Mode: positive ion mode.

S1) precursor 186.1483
186.1483	100	C10H20NO2+ precursor
168.1378	3	C10H18NO+ (H2O lost)
168.1016	8
158.0117	3
144.0657	3
141.0904	8	C8H13O2+ (C2H7N lost)
140.1429	6	C9H18N+ (CH2O2 lost)
140.0702	6
128.0699	18	C6H10NO2+ (C4H10 lost)
126.0905	4	C7H12NO+ (C3H8O lost)
126.0544	11
123.0797	5	C8H11O+ (C2H9NO lost)
112.0751	2	C6H10NO+ (C4H10O lost)
98.0596	4	C5H8NO+ (C5H12O lost)
96.0439	3	C5H6NO+ (C5H14O lost)
95.0850	35	C7H11+ (C3H9NO2 lost)
87.0434	3	C4H7O2+ (C6H13N lost)
86.0593	3	C4H8NO+ (C6H12O lost)
85.0643	5	C5H9O+ (C5H11NO lost)
84.9591	14
84.0803	5	C5H10N+ (C5H10O2 lost)
84.0438	22	C4H6NO+ (C6H14O lost)
82.0645	22	C5H8N+ (C5H12O2 lost)
81.0692	3	C6H9+ (C4H11NO2 lost)
81.0328	2	C5H5O+ (C5H15NO lost)
79.0536	3	C6H7+ (C4H13NO2 lost)
72.0802	2	C4H10N+ (C6H10O2 lost)
72.0438	3	C3H6NO+ (C7H14O lost)
71.0486	10	C4H7O+ (C6H13NO lost)
70.0648	7	C4H8N+ (C6H12O2 lost)
67.0538	8	C5H7+ (C5H13NO2 lost)
58.0647	50	C3H8N+ (C7H12O2 lost)
57.0697	4	C4H9+ (C6H11NO2 lost)
57.0331	4	C3H5O+ (C7H15NO lost)
56.9644	6
55.0539	11	C4H7+ (C6H13NO2 lost)
Interpretation: Ion formula C10H20NO2+; adduct and structure open. It comes off at 3.5 min.

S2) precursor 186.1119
128.0699	100	C6H10NO2+ (C3H6O lost)
126.0541	6	C6H8NO2+ (C3H8O lost)
95.0849	10	C7H11+ (C2H5NO3 lost)
84.9591	6
84.0438	9	C4H6NO+ (C5H10O2 lost)
82.0645	76	C5H8N+ (C4H8O3 lost)
58.0647	17	C3H8N+ (C6H8O3 lost)
56.9644	4
55.0539	19	C4H7+ (C5H9NO3 lost)
Interpretation: Likely formula C9H15NO3 ([M+H]+, ion C9H16NO3+). It comes off at 3.5 min.
Structure candidates for C9H15NO3 [M+H]+, most likely first: CC(=O)CC(C)NC1CCOC1=O (in silico), p=0.15 | CC(=O)CCN1CCCC1C(=O)O (in silico), p=0.03 | other, p=0.82

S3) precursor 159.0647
144.9967	22
131.0849	8
131.0184	5
130.9812	40
130.9322	5
117.0692	6
116.9655	13
105.0025	5
91.0536	7
85.0278	100	C4H5O2+ (C3H6O2 lost)
84.9592	5
81.9524	4
80.9445	7
57.0332	15	C3H5O+ (C4H6O3 lost)
56.9644	10
Interpretation: Likely formula C7H10O4 ([M+H]+, ion C7H11O4+). It comes off at 3.6 min.

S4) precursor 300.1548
284.0299	6
168.1125	100	C8H14N3O+ (C5H8O4 lost)
150.1020	16	C8H12N3+ (C5H10O5 lost)
112.0864	16	C5H10N3+ (C8H12O5 lost)
95.0599	41	C5H7N2+
Interpretation: Likely formula C13H21N3O5 ([M+H]+, ion C13H22N3O5+). It comes off at 3.6 min.
Structure candidates for C13H21N3O5 [M+H]+, most likely first: CCC(=O)NCCc1cn(C2OC(CO)C(O)C2O)cn1, p=0.35 | other, p=0.65

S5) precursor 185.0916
185.0918	19	C8H13N2O3+ precursor
171.0130	8
167.0808	35	C8H11N2O2+ (H2O lost)
166.9451	4
149.0703	93	C8H9N2O+ (2 H2O lost)
137.0703	12	C7H9N2O+ (CH4O2 lost)
131.0596	20	C8H7N2+ (3 H2O lost)
129.0692	6
123.0546	21	C6H7N2O+ (C2H6O2 lost)
121.0754	100	C7H9N2+ (CH2O2 + H2O lost)
120.0678	5
119.0598	39	C7H7N2+ (CH6O3 lost)
111.0545	27	C5H7N2O+ (C3H6O2 lost)
107.0598	76	C6H7N2+ (C2H6O3 lost)
106.0522	4
95.0598	22	C5H7N2+ (C3H6O3 lost)
94.0519	6
93.0441	9	C5H5N2+ (C3H8O3 lost)
79.0537	4	C6H7+ (C2H6N2O3 lost)
70.0644	7	C4H8N+ (C4H5NO3 lost)
69.0694	6	C5H9+ (C3H4N2O3 lost)
61.0280	16	C2H5O2+ (C6H8N2O lost)
56.9644	12
55.0539	12	C4H7+ (C4H6N2O3 lost)
55.0175	12	C3H3O+ (C5H10N2O2 lost)
Interpretation: Likely formula C8H12N2O3 ([M+H]+, ion C8H13N2O3+). Class: Diazines. It comes off at 3.7 min.
Structure candidates for C8H12N2O3 [M+H]+, most likely first: 4-pyrazin-2-ylbutane-1,2,3-triol, OCC(O)C(O)Cc1cnccn1, p=0.49 | 3-[3-(hydroxymethyl)pyrazin-2-yl]propane-1,2-diol, OCc1nccnc1CC(O)CO, p=0.04 | other, p=0.47

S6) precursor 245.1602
245.1595	79	C10H21N4O3+ precursor
230.9777	10
214.1181	15	C9H16N3O3+ (CH5N lost)
203.1495	16	C8H19N4O2+ (C2H2O lost)
175.1069	31	C7H15N2O3+ (C3H6N2 lost)
172.1071	19	C7H14N3O2+ (C3H7NO lost)
161.1320	13
158.0804	99	C7H12NO3+ (C3H9N3 lost)
157.0967	42	C7H13N2O2+ (C3H8N2O lost)
147.1164	11
133.0999	22
121.1001	12
119.0847	25
116.0699	66	C5H10NO2+ (C5H11N3O lost)
115.0858	69	C5H11N2O+ (C5H10N2O2 lost)
114.0905	26	C6H12NO+ (C4H9N3O2 lost)
112.0749	28	C6H10NO+ (C4H11N3O2 lost)
107.0851	11	C8H11+ (C2H10N4O3 lost)
105.0691	21	C8H9+ (C2H12N4O3 lost)
95.0848	21	C7H11+ (C3H10N4O3 lost)
93.0692	19	C7H9+ (C3H12N4O3 lost)
91.0536	16	C7H7+ (C3H14N4O3 lost)
88.0865	8	C3H10N3+ (C7H11NO3 lost)
81.0695	19	C6H9+ (C4H12N4O3 lost)
79.0536	13	C6H7+ (C4H14N4O3 lost)
72.0803	18	C4H10N+ (C6H11N3O3 lost)
72.0440	9	C3H6NO+ (C7H15N3O2 lost)
71.0598	70	C3H7N2+ (C7H14N2O3 lost)
71.0486	18	C4H7O+ (C6H14N4O2 lost)
70.0646	100	C4H8N+ (C6H13N3O3 lost)
69.0694	13	C5H9+ (C5H12N4O3 lost)
67.0538	12	C5H7+ (C5H14N4O3 lost)
60.0442	12	C2H6NO+ (C8H15N3O2 lost)
56.9645	11
56.0491	9	C3H6N+ (C7H15N3O3 lost)
55.0538	14	C4H7+ (C6H14N4O3 lost)
Interpretation: Likely formula C10H20N4O3 ([M+H]+, ion C10H21N4O3+). Class: Carboxylic acids and derivatives. It comes off at 3.8 min.
Structure candidates for C10H20N4O3 [M+H]+, most likely first: CN=C(NC)NCCCC(NC(C)=O)C(=O)O (in silico), p=0.21 | other, p=0.79

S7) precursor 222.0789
205.0531	7
204.1380	6
178.1217	5
163.0381	17
145.0488	88	C6H9O4+ (C2H7NS lost)
145.0195	4
138.0551	6
136.9966	4
135.0439	6	C8H7O2+ (H9NO2S lost)
127.0380	6	C6H7O3+ (C2H9NOS lost)
119.0489	9	C8H7O+ (H9NO3S lost)
107.0479	6	C7H7O+ (CH9NO3S lost)
99.0434	16	C5H7O2+ (C3H9NO2S lost)
91.0538	11	C7H7+ (CH9NO4S lost)
85.0278	100	C4H5O2+ (C4H11NO2S lost)
84.9594	6
58.0648	14
57.0332	12	C3H5O+ (C5H11NO3S lost)
56.9644	6
55.9343	5
Interpretation: Ion formula C8H16NO4S+; adduct and structure open. It comes off at 3.8 min.

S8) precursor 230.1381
230.1375	100	C11H20NO4+ precursor
212.1267	14	C11H18NO3+ (H2O lost)
170.1169	8	C9H16NO2+ (C2H4O2 lost)
143.0888	15
142.0854	9	C7H12NO2+ (C4H8O2 lost)
128.1063	23	C7H14NO+ (C4H6O3 lost)
127.0383	4	C6H7O3+ (C5H13NO lost)
114.0653	14
113.0226	5	C5H5O3+ (C6H15NO lost)
110.0955	7	C7H12N+ (C4H8O4 lost)
110.0591	4	C6H8NO+ (C5H12O3 lost)
100.1113	9	C6H14N+ (C5H6O4 lost)
99.0437	6	C5H7O2+ (C6H13NO2 lost)
98.0957	80	C6H12N+ (C5H8O4 lost)
98.0594	4	C5H8NO+ (C6H12O3 lost)
97.0279	10	C5H5O2+ (C6H15NO2 lost)
96.0438	7	C5H6NO+ (C6H14O3 lost)
86.0957	55	C5H12N+ (C6H8O4 lost)
85.0278	13	C4H5O2+ (C7H15NO2 lost)
84.9590	5
84.0800	7	C5H10N+ (C6H10O4 lost)
81.0330	6	C5H5O+ (C6H15NO3 lost)
73.0277	7	C3H5O2+ (C8H15NO2 lost)
72.0439	7	C3H6NO+ (C8H14O3 lost)
71.0678	11
70.0645	25	C4H8N+ (C7H12O4 lost)
69.0694	39	C5H9+ (C6H11NO4 lost)
69.0330	9	C4H5O+ (C7H15NO3 lost)
60.0805	5	C3H10N+ (C8H10O4 lost)
60.0442	4	C2H6NO+ (C9H14O3 lost)
58.0648	7	C3H8N+ (C8H12O4 lost)
58.0282	4	C2H4NO+ (C9H16O3 lost)
57.0332	10	C3H5O+ (C8H15NO3 lost)
56.9645	8
55.0539	4	C4H7+ (C7H13NO4 lost)
55.0175	12	C3H3O+ (C8H17NO3 lost)
Interpretation: Ion formula C11H20NO4+; adduct and structure open. It comes off at 3.8 min.

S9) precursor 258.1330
258.1325	41	C12H20NO5+ precursor
212.1272	100	C11H18NO3+ (CH2O2 lost)
210.1120	18	C11H16NO3+ (CH4O2 lost)
194.1172	8	C11H16NO2+ (CH2O2 + H2O lost)
182.1164	9	C10H16NO2+ (C2H4O3 lost)
168.1012	13	C9H14NO2+ (C3H6O3 lost)
164.1063	26	C10H14NO+ (C2H6O4 lost)
158.9277	8
144.0655	11	C6H10NO3+ (C6H10O2 lost)
143.0569	40
142.1192	6
138.0539	8	C7H8NO2+ (C5H12O3 lost)
112.0385	70	C5H6NO2+ (C7H14O3 lost)
104.1062	14	C5H14NO+ (C7H6O4 lost)
97.0277	72	C5H5O2+ (C7H15NO3 lost)
96.0438	22	C5H6NO+ (C7H14O4 lost)
86.0957	38	C5H12N+ (C7H8O5 lost)
81.0330	10	C5H5O+ (C7H15NO4 lost)
69.0694	34	C5H9+ (C7H11NO5 lost)
57.9952	6
Interpretation: Ion formula C12H20NO5+; adduct and structure open. Class: Carboxylic acids and derivatives. It comes off at 3.8 min.

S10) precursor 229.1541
229.1540	100	C11H21N2O3+ precursor
170.0804	3	C8H12NO3+ (C3H9N lost)
142.0855	46	C7H12NO2+ (C4H9NO lost)
124.0749	5	C7H10NO+ (C4H11NO2 lost)
114.0542	6	C5H8NO2+ (C6H13NO lost)
84.9592	3
81.0692	2	C6H9+ (C5H12N2O3 lost)
70.0646	47	C4H8N+ (C7H13NO3 lost)
67.0537	3	C5H7+ (C6H14N2O3 lost)
60.0803	12	C3H10N+ (C8H11NO3 lost)
59.0726	3
58.0647	9	C3H8N+ (C8H13NO3 lost)
57.0696	2	C4H9+ (C7H12N2O3 lost)
57.0329	2	C3H5O+ (C8H16N2O2 lost)
56.9643	5
Interpretation: Ion formula C11H21N2O3+; adduct and structure open. Class: Carboxylic acids and derivatives. It comes off at 3.8 min.
Structure candidates for C11H20N2O3 [M]+, most likely first: Tmap, CC(C(=O)N1CCCC1C(=O)[O-])[N+](C)(C)C, p=0.30 | other, p=0.70

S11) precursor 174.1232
174.1232	66	C7H16N3O2+ precursor
160.0129	4
159.0670	8
146.0595	9
145.9975	8
143.0812	7	C6H11N2O2+ (CH5N lost)
131.9816	6
130.9814	4
128.1063	7
125.0704	11	C6H9N2O+ (CH7NO lost)
118.0647	4
114.0542	5	C5H8NO2+ (C2H8N2 lost)
104.0700	20	C4H10NO2+ (C3H6N2 lost)
97.0759	5	C5H9N2+ (C2H7NO2 lost)
91.0539	5
88.0864	4	C3H10N3+ (C4H6O2 lost)
87.0435	99	C4H7O2+ (C3H9N3 lost)
86.0595	15	C4H8NO+ (C3H8N2O lost)
84.9592	9
71.0599	100	C3H7N2+ (C4H9NO2 lost)
69.0329	12	C4H5O+ (C3H11N3O lost)
57.0444	67	C2H5N2+ (C5H11NO2 lost)
56.9644	15
Interpretation: Likely formula C7H15N3O2 ([M+H]+, ion C7H16N3O2+). Class: Carboxylic acids and derivatives. It comes off at 3.8 min.
Structure candidates for C7H15N3O2 [M+H]+, most likely first: CN=C(NC)NCCCC(=O)O (in silico), p=0.21 | other, p=0.79

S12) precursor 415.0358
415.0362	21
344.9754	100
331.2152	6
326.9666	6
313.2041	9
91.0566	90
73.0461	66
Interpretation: No annotation. It comes off at 3.9 min.

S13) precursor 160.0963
160.0962	14	C7H14NO3+ precursor
142.0855	58	C7H12NO2+ (H2O lost)
132.0800	9
130.0643	7
124.0750	14	C7H10NO+ (2 H2O lost)
118.0644	18
117.0566	6
115.0532	4
114.0906	8	C6H12NO+ (CH2O2 lost)
112.0748	6	C6H10NO+ (CH4O2 lost)
98.0593	100	C5H8NO+ (C2H6O2 lost)
96.0801	10	C6H10N+ (CH2O2 + H2O lost)
86.0594	30	C4H8NO+ (C3H6O2 lost)
72.0803	6	C4H10N+ (C3H4O3 lost)
70.0646	33	C4H8N+ (C3H6O3 lost)
69.0330	23	C4H5O+ (C3H9NO2 lost)
57.0331	9	C3H5O+ (C4H9NO2 lost)
Interpretation: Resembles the [M+H]+ spectrum of N-methyldeoxynojirimycin (CN1CC(O)C(O)C(O)C1CO, m/z 178.1074); the precursor differs by -H2O. Ion formula C7H14NO3+. Treat the relationship as a lead only. It comes off at 4.0 min.

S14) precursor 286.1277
286.1278	12	C13H20NO6+ precursor
269.9785	5
227.0542	8	C10H11O6+ (C3H9N lost)
209.0437	43	C10H9O5+ (C3H11NO lost)
144.1015	5	C7H14NO2+ (C6H6O4 lost)
125.0226	50	C6H5O3+ (C7H15NO3 lost)
85.0277	100	C4H5O2+
60.0803	9	C3H10N+
Interpretation: Ion formula C13H20NO6+; adduct and structure open. It comes off at 4.1 min.

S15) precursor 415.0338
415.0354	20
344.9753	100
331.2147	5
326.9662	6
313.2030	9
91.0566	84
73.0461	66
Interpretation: Unassigned. It comes off at 4.1 min.

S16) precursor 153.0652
153.0688	7
128.0596	10
127.0858	26
126.0541	7	C6H8NO2+ (HCN lost)
112.0643	5
111.0438	6	C6H7O2+ (CH2N2 lost)
110.0593	7	C6H8NO+ (HNCO lost)
109.1005	9
109.0639	8
99.0910	10
95.0849	11
95.0486	12	C6H7O+ (CH2N2O lost)
85.0390	5	C3H5N2O+ (C4H4O lost)
83.0487	5	C5H7O+ (C2H2N2O lost)
82.0645	35	C5H8N+ (C2HNO2 lost)
81.0693	15	C6H9+ (CN2O2 lost)
79.0538	6	C6H7+ (CH2N2O2 lost)
73.0755	5
71.0851	5
71.0485	8	C4H7O+ (C3H2N2O lost)
70.0646	100	C4H8N+ (C3HNO2 lost)
67.0537	26	C5H7+ (C2H2N2O2 lost)
60.9379	5
57.0332	6	C3H5O+ (C4H4N2O lost)
56.9644	22
56.0492	9	C3H6N+ (C4H3NO2 lost)
55.0539	16	C4H7+ (C3H2N2O2 lost)
55.0177	4	C3H3O+ (C4H6N2O lost)
53.0384	5	C4H5+ (C3H4N2O2 lost)
Interpretation: Ion formula C7H9N2O2+; adduct and structure open. It comes off at 4.1 min.

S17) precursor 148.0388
148.0384	100	C8H6NO2+ precursor
133.0509	4
130.0856	7
130.0641	4
130.0384	5
130.0275	8
122.0230	8	C6H4NO2+ (C2H2 lost)
120.0801	12
120.0436	23	C7H6NO+ (CO lost)
106.0723	4
104.0484	5	C7H6N+ (CO2 lost)
103.0537	7
102.0906	17
102.0370	4
96.0436	7
95.0484	8
92.0561	6
92.0488	34	C6H6N+ (C2O2 lost)
91.0536	6
88.0753	7
84.0801	22
82.0648	4
80.0488	6
79.0538	4
79.0174	5	C5H3O+ (C3H3NO lost)
77.0381	7	C6H5+ (C2HNO2 lost)
65.0381	79	C5H5+ (C3HNO2 lost)
63.0224	5	C5H3+ (C3H3NO2 lost)
58.9945	10
58.0646	11
57.0333	4
56.0491	4
55.9342	5
53.9388	7
53.0383	5
51.0227	4	C4H3+ (C4H3NO2 lost)
Interpretation: Ion formula C8H6NO2+; adduct and structure open. It comes off at 4.3 min.

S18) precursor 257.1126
257.1124	78	C11H17N2O5+ precursor
240.0858	55	C11H14NO5+ (NH3 lost)
229.0011	4
225.0426	5
149.0227	19	C8H5O3+ (C3H12N2O2 lost)
147.1160	7
135.1162	5	C10H15+ (CH2N2O5 lost)
126.0780	7
125.0702	100	C6H9N2O+ (C5H8O4 lost)
109.1005	7	C8H13+ (C3H4N2O5 lost)
108.0436	72	C6H6NO+ (C5H11NO4 lost)
102.0903	4	C5H12NO+ (C6H5NO4 lost)
97.0277	5	C5H5O2+ (C6H12N2O3 lost)
95.0847	12	C7H11+ (C4H6N2O5 lost)
88.0750	9	C4H10NO+ (C7H7NO4 lost)
84.9591	9
83.0850	5	C6H11+ (C5H6N2O5 lost)
82.0646	17	C5H8N+ (C6H9NO5 lost)
81.0693	9	C6H9+ (C5H8N2O5 lost)
80.0490	6	C5H6N+ (C6H11NO5 lost)
71.0851	7	C5H11+ (C6H6N2O5 lost)
69.0695	8	C5H9+ (C6H8N2O5 lost)
69.0330	8	C4H5O+ (C7H12N2O4 lost)
67.0539	6	C5H7+ (C6H10N2O5 lost)
57.0695	26	C4H9+
57.0332	6	C3H5O+
56.9643	5
Interpretation: Likely formula C11H16N2O5 ([M+H]+, ion C11H17N2O5+). It comes off at 4.3 min.
Structure candidates for C11H16N2O5 [M+H]+, most likely first: 1-(beta-Ribofuranosyl)-1,4-dihydronicotinamide, NC(=O)C1=CN(C2OC(CO)C(O)C2O)C=CC1, p=0.49 | O=C(NC1OC(CO)C(O)C1O)C1=CN=CCC1, p=0.04 | NC(=O)C1=CN(C2(O)COC(CO)C2O)C=CC1, p=0.03 | other, p=0.44

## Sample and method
Organism: Homo sapiens
Instrument: Orbitrap Fusion Lumos
Sample: method: C18 HSS T3, positive mode; material: plasma (NIST SRM 1950); extract: cold ethanol protein precipitation
Title: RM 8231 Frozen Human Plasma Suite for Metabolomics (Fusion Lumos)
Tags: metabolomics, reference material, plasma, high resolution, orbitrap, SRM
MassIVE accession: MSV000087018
